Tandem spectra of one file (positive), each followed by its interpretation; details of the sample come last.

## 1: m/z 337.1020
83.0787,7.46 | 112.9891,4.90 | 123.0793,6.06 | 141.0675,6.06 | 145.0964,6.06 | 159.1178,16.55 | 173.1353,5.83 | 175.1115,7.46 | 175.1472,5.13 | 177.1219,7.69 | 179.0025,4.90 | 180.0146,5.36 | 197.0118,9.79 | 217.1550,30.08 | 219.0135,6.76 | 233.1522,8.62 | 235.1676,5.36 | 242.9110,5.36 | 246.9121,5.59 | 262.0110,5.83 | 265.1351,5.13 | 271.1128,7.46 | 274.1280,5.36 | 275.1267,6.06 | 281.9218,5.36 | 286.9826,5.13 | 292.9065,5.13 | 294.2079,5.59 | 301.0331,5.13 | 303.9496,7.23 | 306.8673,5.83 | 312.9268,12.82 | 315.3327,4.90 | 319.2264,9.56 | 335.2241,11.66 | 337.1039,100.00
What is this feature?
Not annotated. Observed at 6.2 min.

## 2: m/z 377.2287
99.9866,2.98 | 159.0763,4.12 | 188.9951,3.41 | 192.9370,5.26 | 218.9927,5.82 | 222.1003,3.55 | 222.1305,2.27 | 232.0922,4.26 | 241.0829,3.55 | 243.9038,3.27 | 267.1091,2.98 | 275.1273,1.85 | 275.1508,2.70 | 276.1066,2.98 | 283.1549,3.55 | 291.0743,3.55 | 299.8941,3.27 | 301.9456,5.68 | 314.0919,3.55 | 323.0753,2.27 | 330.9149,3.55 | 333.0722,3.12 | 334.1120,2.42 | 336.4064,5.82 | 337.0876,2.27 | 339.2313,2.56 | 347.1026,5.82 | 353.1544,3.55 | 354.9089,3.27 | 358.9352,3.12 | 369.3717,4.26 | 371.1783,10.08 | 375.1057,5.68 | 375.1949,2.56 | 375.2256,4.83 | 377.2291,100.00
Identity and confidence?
No annotation. Observed at 6.2 min.

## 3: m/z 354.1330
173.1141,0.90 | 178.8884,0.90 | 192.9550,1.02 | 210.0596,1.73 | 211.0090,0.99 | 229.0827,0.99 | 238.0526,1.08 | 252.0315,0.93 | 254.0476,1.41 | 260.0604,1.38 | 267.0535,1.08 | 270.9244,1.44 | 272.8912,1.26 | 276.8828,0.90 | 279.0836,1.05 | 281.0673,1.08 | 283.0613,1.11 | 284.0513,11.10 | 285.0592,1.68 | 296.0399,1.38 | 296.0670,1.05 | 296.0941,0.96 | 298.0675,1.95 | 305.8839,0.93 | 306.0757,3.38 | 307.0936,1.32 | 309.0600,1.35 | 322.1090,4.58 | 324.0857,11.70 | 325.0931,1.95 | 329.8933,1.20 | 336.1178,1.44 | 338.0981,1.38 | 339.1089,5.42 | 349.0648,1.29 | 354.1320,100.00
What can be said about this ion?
The ion is C20H20NO5+. Class: Quinolines and derivatives. Observed at 6.5 min.
Assigned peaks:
  229.0827 = C14H13O3+
  284.0513 = C15H10NO5+ (C5H10 lost)
  298.0675 = C16H12NO5+ (C4H8 lost)
  306.0757 = C18H12NO4+ (C2H8O lost)
  307.0936 = C19H15O4+ (CH5NO lost)
  324.0857 = C18H14NO5+ (C2H6 lost)
  336.1178 = C20H18NO4+ (H2O lost)
  338.0981 = C19H16NO5+ (CH4 lost)
  354.1320 = precursor

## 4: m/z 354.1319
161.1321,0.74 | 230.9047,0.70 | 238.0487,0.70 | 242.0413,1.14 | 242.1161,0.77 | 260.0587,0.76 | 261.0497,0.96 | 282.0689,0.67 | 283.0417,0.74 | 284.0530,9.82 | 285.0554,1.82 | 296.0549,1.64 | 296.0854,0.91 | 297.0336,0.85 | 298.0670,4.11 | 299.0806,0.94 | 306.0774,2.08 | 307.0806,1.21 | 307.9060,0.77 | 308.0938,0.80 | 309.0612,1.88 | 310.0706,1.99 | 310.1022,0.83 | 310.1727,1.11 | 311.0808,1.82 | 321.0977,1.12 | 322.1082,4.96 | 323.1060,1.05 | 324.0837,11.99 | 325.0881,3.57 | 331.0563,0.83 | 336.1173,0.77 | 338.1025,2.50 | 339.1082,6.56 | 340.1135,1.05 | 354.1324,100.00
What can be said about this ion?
The ion is C20H20NO5+. Observed at 6.6 min.
Assigned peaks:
  238.0487 = C14H8NO3+
  242.0413 = C13H8NO4+
  242.1161 = C15H16NO2+
  284.0530 = C15H10NO5+ (C5H10 lost)
  296.0549 = C16H10NO5+ (C4H10 lost)
  298.0670 = C16H12NO5+ (C4H8 lost)
  310.0706 = C17H12NO5+ (C3H8 lost)
  324.0837 = C18H14NO5+ (C2H6 lost)
  338.1025 = C19H16NO5+ (CH4 lost)
  354.1324 = precursor

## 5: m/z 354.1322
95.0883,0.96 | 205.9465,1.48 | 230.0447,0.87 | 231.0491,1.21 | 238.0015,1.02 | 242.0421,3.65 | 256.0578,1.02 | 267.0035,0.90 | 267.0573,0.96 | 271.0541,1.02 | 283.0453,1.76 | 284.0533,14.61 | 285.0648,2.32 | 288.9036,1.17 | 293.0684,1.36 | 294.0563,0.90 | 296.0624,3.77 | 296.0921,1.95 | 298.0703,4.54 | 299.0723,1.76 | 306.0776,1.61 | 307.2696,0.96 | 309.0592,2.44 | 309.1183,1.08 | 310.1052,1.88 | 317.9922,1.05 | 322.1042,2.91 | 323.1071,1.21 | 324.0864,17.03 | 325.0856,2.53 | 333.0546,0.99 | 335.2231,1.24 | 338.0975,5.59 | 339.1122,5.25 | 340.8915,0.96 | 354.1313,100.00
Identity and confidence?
The ion is C20H20NO5+. Observed at 6.6 min.
Assigned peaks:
  230.0447 = C12H8NO4+
  242.0421 = C13H8NO4+
  256.0578 = C14H10NO4+ (C6H10O lost)
  284.0533 = C15H10NO5+ (C5H10 lost)
  296.0921 = C17H14NO4+ (C3H6O lost)
  298.0703 = C16H12NO5+ (C4H8 lost)
  310.1052 = C18H16NO4+ (C2H4O lost)
  322.1042 = C19H16NO4+ (CH4O lost)
  324.0864 = C18H14NO5+ (C2H6 lost)
  338.0975 = C19H16NO5+ (CH4 lost)
  354.1313 = precursor

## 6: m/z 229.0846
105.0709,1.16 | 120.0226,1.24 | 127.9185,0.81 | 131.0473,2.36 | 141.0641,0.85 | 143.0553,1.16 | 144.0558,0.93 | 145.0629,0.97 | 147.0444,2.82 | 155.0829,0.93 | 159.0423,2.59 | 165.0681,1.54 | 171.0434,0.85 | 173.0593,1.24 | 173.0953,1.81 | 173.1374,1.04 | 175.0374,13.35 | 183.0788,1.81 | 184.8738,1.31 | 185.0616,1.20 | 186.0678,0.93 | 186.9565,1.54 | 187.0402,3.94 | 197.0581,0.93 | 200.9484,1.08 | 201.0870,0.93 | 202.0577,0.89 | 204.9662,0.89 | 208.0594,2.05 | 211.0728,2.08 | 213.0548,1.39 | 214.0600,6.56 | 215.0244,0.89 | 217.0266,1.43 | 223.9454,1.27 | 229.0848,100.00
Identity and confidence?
The ion is C14H13O3+. Observed at 7.0 min.
Assigned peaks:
  131.0473 = C9H7O+ (C5H6O2 lost)
  145.0629 = C10H9O+ (C4H4O2 lost)
  147.0444 = C9H7O2+ (C5H6O lost)
  159.0423 = C10H7O2+ (C4H6O lost)
  165.0681 = C13H9+ (CH2O2 + H2O lost)
  171.0434 = C11H7O2+ (C3H6O lost)
  173.0593 = C11H9O2+ (C3H4O lost)
  173.0953 = C12H13O+ (C2O2 lost)
  175.0374 = C10H7O3+ (C4H6 lost)
  183.0788 = C13H11O+ (CH2O2 lost)
  197.0581 = C13H9O2+ (CH4O lost)
  211.0728 = C14H11O2+ (H2O lost)
  213.0548 = C13H9O3+ (CH4 lost)
  229.0848 = precursor
Chance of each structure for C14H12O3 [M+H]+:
  2-prop-1-en-2-yl-2,3-dihydrofuro[2,3-g]chromen-6-one, C=C(C)C1Cc2cc3oc(=O)ccc3cc2O1 0.14
  angenomalin, C=C(C)C1Cc2c(ccc3ccc(=O)oc23)O1 0.10
  other 0.76

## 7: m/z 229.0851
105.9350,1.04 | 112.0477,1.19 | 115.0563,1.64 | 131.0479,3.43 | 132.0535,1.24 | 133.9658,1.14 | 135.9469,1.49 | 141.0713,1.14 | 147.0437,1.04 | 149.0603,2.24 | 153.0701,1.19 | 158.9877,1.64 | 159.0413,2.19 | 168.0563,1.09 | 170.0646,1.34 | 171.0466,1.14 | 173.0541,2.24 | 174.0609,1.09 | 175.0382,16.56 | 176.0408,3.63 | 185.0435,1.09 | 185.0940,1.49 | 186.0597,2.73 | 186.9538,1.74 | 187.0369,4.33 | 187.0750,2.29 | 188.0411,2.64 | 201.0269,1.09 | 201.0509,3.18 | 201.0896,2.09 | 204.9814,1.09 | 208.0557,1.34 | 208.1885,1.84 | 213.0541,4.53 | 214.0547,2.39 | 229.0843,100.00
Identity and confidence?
The ion is C14H13O3+. Class: Coumarins and derivatives. Observed at 7.1 min.
Assigned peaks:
  131.0479 = C9H7O+ (C5H6O2 lost)
  147.0437 = C9H7O2+ (C5H6O lost)
  153.0701 = C12H9+ (C2H4O3 lost)
  175.0382 = C10H7O3+ (C4H6 lost)
  185.0940 = C13H13O+ (CO2 lost)
  187.0369 = C11H7O3+ (C3H6 lost)
  187.0750 = C12H11O2+ (C2H2O lost)
  201.0896 = C13H13O2+ (CO lost)
  213.0541 = C13H9O3+ (CH4 lost)
  229.0843 = precursor
Chance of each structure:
  angenomalin, C=C(C)C1Cc2c(ccc3ccc(=O)oc23)O1 as [M+H]+ 0.14
  2-prop-1-en-2-yl-2,3-dihydrofuro[2,3-g]chromen-6-one, C=C(C)C1Cc2cc3oc(=O)ccc3cc2O1 as [M+H]+ 0.07
  Marmesin, CC(C)(O)C1Cc2cc3ccc(=O)oc3cc2O1 as [M+H-H2O]+ 0.03
  other 0.76

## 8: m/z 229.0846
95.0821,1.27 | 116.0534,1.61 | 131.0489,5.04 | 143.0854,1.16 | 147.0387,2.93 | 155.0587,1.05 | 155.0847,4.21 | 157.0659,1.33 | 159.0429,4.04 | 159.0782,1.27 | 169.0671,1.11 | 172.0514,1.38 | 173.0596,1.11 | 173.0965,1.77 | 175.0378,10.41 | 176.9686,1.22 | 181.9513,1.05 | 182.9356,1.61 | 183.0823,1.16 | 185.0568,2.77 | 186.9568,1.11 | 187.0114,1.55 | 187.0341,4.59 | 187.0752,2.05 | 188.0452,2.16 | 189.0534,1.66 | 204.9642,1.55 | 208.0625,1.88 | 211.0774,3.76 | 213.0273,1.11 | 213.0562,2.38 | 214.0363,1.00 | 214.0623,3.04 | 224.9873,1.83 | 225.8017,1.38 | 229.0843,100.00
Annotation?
C14H13O3+; most likely C14H12O3 as [M+H]+. No structure assigned. Observed at 7.3 min.
Assigned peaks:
  131.0489 = C9H7O+ (C5H6O2 lost)
  143.0854 = C11H11+ (C3H2O3 lost)
  155.0847 = C12H11+ (C2H2O3 lost)
  159.0429 = C10H7O2+ (C4H6O lost)
  159.0782 = C11H11O+ (C3H2O2 lost)
  173.0596 = C11H9O2+ (C3H4O lost)
  173.0965 = C12H13O+ (C2O2 lost)
  175.0378 = C10H7O3+ (C4H6 lost)
  185.0568 = C12H9O2+ (C2H4O lost)
  187.0752 = C12H11O2+ (C2H2O lost)
  189.0534 = C11H9O3+ (C3H4 lost)
  229.0843 = precursor
Chance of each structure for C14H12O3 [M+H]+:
  Seselin, CC1(C)C=Cc2c(ccc3ccc(=O)oc23)O1 0.18
  Xanthyletin, CC1(C)C=Cc2cc3ccc(=O)oc3cc2O1 0.11
  other 0.71

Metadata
Organism or sample type: Citrus sinensis
Acquired on: maXis 4G
Preparation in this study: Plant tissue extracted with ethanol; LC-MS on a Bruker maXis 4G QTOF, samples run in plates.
Run details: strain: Temple; genotype: rootstock: Cleopatra Mandarin; hlb disease rating: 3.5; material: Roots
Title: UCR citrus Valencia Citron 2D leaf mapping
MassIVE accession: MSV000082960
